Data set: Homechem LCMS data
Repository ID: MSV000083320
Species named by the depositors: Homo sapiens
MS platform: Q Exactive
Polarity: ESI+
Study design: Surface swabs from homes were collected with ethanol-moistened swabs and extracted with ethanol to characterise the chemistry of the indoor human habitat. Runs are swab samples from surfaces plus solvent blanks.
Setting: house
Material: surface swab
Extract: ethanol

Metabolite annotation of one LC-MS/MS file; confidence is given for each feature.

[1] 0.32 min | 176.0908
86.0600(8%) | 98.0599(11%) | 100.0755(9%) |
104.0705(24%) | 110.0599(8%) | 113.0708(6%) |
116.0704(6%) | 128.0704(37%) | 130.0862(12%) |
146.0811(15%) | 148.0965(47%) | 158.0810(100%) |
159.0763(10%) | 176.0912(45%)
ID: Tentative composition C7H14NO4+. Confidence 0.88.
Fragment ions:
  86.0600 C4H8NO+ (C3H6O3 lost)
  98.0599 C5H8NO+ (C2H6O3 lost)
  100.0755 C5H10NO+ (C2H4O3 lost)
  104.0705 C4H10NO2+ (C3H4O2 lost)
  110.0599 C6H8NO+ (CH6O3 lost)
  116.0704 C5H10NO2+ (C2H4O2 lost)
  128.0704 C6H10NO2+ (CH4O2 lost)
  130.0862 C6H12NO2+ (CH2O2 lost)
  146.0811 C6H12NO3+ (CH2O lost)
  148.0965 C6H14NO3+ (CO lost)
  158.0810 C7H12NO3+ (H2O lost)
  176.0912 precursor

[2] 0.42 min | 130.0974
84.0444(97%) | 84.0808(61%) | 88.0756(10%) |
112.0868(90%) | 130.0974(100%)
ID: Ion formula C5H12N3O+; adduct and structure open. Confidence 1.00.
Possible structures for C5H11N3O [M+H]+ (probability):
  2-hydroxypyrrolidine-1-carboximidamide, N=C(N)N1CCCC1O 6%
  4-guanidinobutanal, N=C(N)NCCCC=O 5%
  none of these 89%
Fragment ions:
  84.0444 C4H6NO+ (CH6N2 lost)
  88.0756 C4H10NO+ (CH2N2 lost)
  112.0868 C5H10N3+ (H2O lost)
  130.0974 precursor

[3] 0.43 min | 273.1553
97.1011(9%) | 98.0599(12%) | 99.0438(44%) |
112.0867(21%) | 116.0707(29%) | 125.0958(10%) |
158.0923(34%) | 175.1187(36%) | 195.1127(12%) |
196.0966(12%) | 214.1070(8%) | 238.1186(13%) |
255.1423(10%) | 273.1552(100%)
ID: C11H21N4O4+; most likely C11H20N4O4 as [M+H]+. No structure assigned. Confidence 0.98.
Fragment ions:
  97.1011 C7H13+
  98.0599 C5H8NO+
  99.0438 C5H7O2+
  112.0867 C5H10N3+
  116.0707 C5H10NO2+
  158.0923 C6H12N3O2+
  175.1187 C6H15N4O2+ (C5H6O2 lost)
  195.1127 C10H15N2O2+ (CH6N2O2 lost)
  196.0966 C10H14NO3+ (CH7N3O lost)
  214.1070 C10H16NO4+ (CH5N3 lost)
  238.1186 C11H16N3O3+ (H2O + NH3 lost)
  273.1552 precursor

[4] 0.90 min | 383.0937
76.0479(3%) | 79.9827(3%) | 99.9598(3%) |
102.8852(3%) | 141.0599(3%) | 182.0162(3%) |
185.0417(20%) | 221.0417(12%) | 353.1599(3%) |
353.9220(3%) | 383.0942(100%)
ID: Ion formula C15H20NaO10+; adduct and structure open. Confidence 0.92.
Possible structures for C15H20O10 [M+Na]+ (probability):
  Benzoic acid + 1O, 2MeO, O-Hex, COc1cc(C(=O)OC2OC(CO)C(O)C(O)C2O)cc(OC)c1O 12%
  Glucosyringic acid, COc1cc(C(=O)O)cc(OC)c1OC1OC(CO)C(O)C(O)C1O 7%
  COc1cc(C(=O)O)cc(CO)c1OC1OC(CO)C(O)C(O)C1O 6%
  COc1cc(C(=O)OC2OC(CO)C(O)C(O)C2O)cc(O)c1OC 5%
  none of these 70%
Fragment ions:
  185.0417 C6H10NaO5+
  221.0417 C9H10NaO5+
  383.0942 precursor

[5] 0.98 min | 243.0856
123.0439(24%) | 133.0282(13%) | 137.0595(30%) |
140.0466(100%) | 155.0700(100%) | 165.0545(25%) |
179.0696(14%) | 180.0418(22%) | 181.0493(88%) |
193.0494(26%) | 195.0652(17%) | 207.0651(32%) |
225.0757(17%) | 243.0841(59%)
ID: Unknown.

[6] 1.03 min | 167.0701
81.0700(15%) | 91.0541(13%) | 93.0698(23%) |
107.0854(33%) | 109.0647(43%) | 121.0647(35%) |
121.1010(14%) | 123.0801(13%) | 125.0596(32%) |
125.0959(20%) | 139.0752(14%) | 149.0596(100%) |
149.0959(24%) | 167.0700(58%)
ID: Level 3: related to the [M+H-H2O]+ ion of 3,4-dihydroxyphenylglycol, OCC(O)c1ccc(O)c(O)c1, with +CH2 (+14.0157 Da). (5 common, 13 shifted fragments) Ion formula C9H11O3+. The formula is firmer than the structure.
Fragment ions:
  81.0700 C6H9+ (C3H2O3 lost)
  93.0698 C7H9+ (C2H2O3 lost)
  109.0647 C7H9O+ (C2H2O2 lost)
  121.0647 C8H9O+ (CH2O2 lost)
  125.0596 C7H9O2+ (C2H2O lost)
  139.0752 C8H11O2+ (CO lost)
  149.0596 C9H9O2+ (H2O lost)
  167.0700 precursor

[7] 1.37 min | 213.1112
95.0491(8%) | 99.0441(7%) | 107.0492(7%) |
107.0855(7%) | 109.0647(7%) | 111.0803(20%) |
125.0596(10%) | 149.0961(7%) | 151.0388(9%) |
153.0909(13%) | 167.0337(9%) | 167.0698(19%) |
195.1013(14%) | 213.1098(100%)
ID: Unknown.

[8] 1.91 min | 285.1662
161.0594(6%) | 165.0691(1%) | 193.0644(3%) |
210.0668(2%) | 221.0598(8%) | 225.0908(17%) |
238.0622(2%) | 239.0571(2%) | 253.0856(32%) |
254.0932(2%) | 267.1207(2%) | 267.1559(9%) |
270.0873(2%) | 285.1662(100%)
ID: No confident match or formula.

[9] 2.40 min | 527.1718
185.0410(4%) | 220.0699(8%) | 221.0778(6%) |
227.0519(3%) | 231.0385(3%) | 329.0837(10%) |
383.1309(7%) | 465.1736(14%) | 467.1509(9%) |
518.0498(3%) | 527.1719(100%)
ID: C22H32NaO13+; most likely C22H32O13 as [M+Na]+. No structure assigned. Class: Saccharolipids. Confidence 0.96.
Possible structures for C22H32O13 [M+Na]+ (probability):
  COc1cc(CCO)cc(OC)c1OC1OC(COC(=O)CC(C)(O)CC(=O)O)C(O)C(O)C1O (in silico) 10%
  COc1cc(CC(O)CO)ccc1OC1OC(COC(=O)CC(C)(O)CC(=O)O)C(O)C(O)C1O (in silico) 4%
  none of these 86%
Fragment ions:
  185.0410 C6H10NaO5+
  220.0699 C10H13NaO4+•
  221.0778 C10H14NaO4+
  227.0519 C8H12NaO6+
  329.0837 C12H18NaO9+
  383.1309 C16H24NaO9+
  465.1736 C21H30NaO10+ (CH2O3 lost)
  467.1509 C20H28NaO11+ (C2H4O2 lost)
  527.1719 precursor

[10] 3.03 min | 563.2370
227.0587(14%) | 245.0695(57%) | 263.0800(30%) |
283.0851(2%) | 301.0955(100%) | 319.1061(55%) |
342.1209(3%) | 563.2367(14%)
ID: Unassigned.

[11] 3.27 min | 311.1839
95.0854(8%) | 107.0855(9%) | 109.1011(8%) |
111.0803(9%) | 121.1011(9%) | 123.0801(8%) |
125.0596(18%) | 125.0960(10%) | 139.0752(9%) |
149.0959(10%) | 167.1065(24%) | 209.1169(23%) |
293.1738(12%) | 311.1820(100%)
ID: Unassigned.

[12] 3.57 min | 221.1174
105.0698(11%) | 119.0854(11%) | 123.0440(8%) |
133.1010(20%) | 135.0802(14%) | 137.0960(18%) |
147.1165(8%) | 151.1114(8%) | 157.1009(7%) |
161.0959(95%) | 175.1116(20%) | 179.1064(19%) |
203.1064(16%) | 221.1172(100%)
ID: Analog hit: Eremofortin B | CC(C)=C1CC2(C)C(=CC1=O)C1OC1C(O)C2C | [M+H]+ | delta -28.0313 | -C2H4. (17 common, 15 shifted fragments) Likely C13H16O3, observed as [M+H]+. The link is tentative.
Fragment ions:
  105.0698 C8H9+
  119.0854 C9H11+
  123.0440 C7H7O2+ (C6H10O lost)
  133.1010 C10H13+ (C3H4O3 lost)
  137.0960 C9H13O+ (C4H4O2 lost)
  147.1165 C11H15+ (C2H2O3 lost)
  151.1114 C10H15O+ (C3H2O2 lost)
  157.1009 C12H13+ (CH2O2 + H2O lost)
  161.0959 C11H13O+ (C2H4O2 lost)
  175.1116 C12H15O+ (CH2O2 lost)
  179.1064 C11H15O2+ (C2H2O lost)
  203.1064 C13H15O2+ (H2O lost)
  221.1172 precursor

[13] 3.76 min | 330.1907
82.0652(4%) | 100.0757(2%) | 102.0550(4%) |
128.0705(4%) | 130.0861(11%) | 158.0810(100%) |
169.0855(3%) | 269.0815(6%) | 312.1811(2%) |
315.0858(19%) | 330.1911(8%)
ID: Tentative composition C16H28NO6+. Confidence 0.81.
Fragment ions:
  102.0550 C4H8NO2+
  130.0861 C6H12NO2+
  158.0810 C7H12NO3+
  330.1911 precursor

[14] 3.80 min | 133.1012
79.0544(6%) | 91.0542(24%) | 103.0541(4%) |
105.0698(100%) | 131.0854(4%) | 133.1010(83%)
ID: Ion formula C10H13+; adduct and structure open. Confidence 1.00.
Fragment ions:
  79.0544 C6H7+ (C4H6 lost)
  91.0542 C7H7+ (C3H6 lost)
  105.0698 C8H9+ (C2H4 lost)
  133.1010 precursor

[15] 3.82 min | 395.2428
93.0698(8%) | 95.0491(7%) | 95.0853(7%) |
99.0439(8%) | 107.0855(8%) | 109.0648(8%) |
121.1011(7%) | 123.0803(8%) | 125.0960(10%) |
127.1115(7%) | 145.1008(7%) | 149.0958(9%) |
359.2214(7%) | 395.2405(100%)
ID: Tentative composition C22H35O6+. Confidence 0.67.
Fragment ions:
  93.0698 C7H9+
  95.0491 C6H7O+
  95.0853 C7H11+
  99.0439 C5H7O2+
  107.0855 C8H11+
  109.0648 C7H9O+
  127.1115 C8H15O+
  145.1008 C11H13+
  149.0958 C10H13O+
  359.2214 C22H31O4+ (2 H2O lost)
  395.2405 precursor

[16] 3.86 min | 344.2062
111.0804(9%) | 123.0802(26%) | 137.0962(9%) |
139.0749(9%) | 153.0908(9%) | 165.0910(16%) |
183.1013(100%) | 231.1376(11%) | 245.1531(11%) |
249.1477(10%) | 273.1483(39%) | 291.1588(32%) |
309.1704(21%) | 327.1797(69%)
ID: C17H30NO6+; most likely C17H26O6 as [M+NH4]+. No structure assigned. Confidence 0.98.
Fragment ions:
  111.0804 C7H11O+
  137.0962 C9H13O+
  139.0749 C8H11O2+
  153.0908 C9H13O2+
  165.0910 C10H13O2+
  183.1013 C10H15O3+
  231.1376 C15H19O2+
  245.1531 C16H21O2+ (CH9NO4 lost)
  249.1477 C15H21O3+ (C2H9NO3 lost)
  273.1483 C17H21O3+ (H9NO3 lost)
  291.1588 C17H23O4+ (2 H2O + NH3 lost)
  309.1704 C17H25O5+ (H2O + NH3 lost)
  327.1797 C17H27O6+ (NH3 lost)

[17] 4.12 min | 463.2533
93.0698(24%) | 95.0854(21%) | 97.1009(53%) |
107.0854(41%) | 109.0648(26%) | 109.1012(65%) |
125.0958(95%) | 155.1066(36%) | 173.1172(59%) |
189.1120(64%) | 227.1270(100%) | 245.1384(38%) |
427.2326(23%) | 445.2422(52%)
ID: Tentative composition C22H39O10+. This ion alone may not settle the call. Confidence 0.58.
Fragment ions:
  93.0698 C7H9+
  95.0854 C7H11+
  97.1009 C7H13+
  107.0854 C8H11+
  109.0648 C7H9O+
  109.1012 C8H13+
  155.1066 C9H15O2+
  173.1172 C9H17O3+
  189.1120 C9H17O4+
  227.1270 C12H19O4+
  245.1384 C12H21O5+
  427.2326 C22H35O8+ (2 H2O lost)
  445.2422 C22H37O9+ (H2O lost)

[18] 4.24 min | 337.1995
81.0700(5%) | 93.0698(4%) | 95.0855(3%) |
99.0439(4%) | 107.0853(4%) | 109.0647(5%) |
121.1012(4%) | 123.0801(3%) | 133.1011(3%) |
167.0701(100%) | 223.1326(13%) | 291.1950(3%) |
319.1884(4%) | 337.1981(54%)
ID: Not annotated.

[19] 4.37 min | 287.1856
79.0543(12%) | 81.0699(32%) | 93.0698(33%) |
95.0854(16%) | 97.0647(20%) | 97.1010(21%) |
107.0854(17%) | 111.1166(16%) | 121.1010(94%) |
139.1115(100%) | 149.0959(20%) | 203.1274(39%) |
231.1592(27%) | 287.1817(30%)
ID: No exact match. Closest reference: 10-Methoxy-10-oxodecanoic acid, COC(=O)CCCCCCCCC(=O)O ([M+H]+ 217.1434), shifted by +70.0419 (+C4H6O). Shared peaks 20, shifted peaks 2. Formula C15H26O5, [M+H]+. The link is tentative.
Fragment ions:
  79.0543 C6H7+
  81.0699 C6H9+
  93.0698 C7H9+
  95.0854 C7H11+
  97.0647 C6H9O+
  97.1010 C7H13+
  107.0854 C8H11+
  111.1166 C8H15+
  139.1115 C9H15O+
  149.0959 C10H13O+
  203.1274 C10H19O4+ (C5H8O lost)
  287.1817 precursor

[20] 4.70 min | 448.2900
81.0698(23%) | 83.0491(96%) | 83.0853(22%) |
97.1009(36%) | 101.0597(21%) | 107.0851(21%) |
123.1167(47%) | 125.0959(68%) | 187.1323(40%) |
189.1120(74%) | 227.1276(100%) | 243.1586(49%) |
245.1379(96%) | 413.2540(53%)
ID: C22H42NO8+; most likely C22H38O8 as [M+NH4]+. No structure assigned. Confidence 0.97.
Fragment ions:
  81.0698 C6H9+
  83.0491 C5H7O+
  83.0853 C6H11+
  97.1009 C7H13+
  101.0597 C5H9O2+
  107.0851 C8H11+
  123.1167 C9H15+
  187.1323 C10H19O3+
  189.1120 C9H17O4+
  227.1276 C12H19O4+
  243.1586 C13H23O4+
  245.1379 C12H21O5+
  413.2540 C22H37O7+ (H2O + NH3 lost)
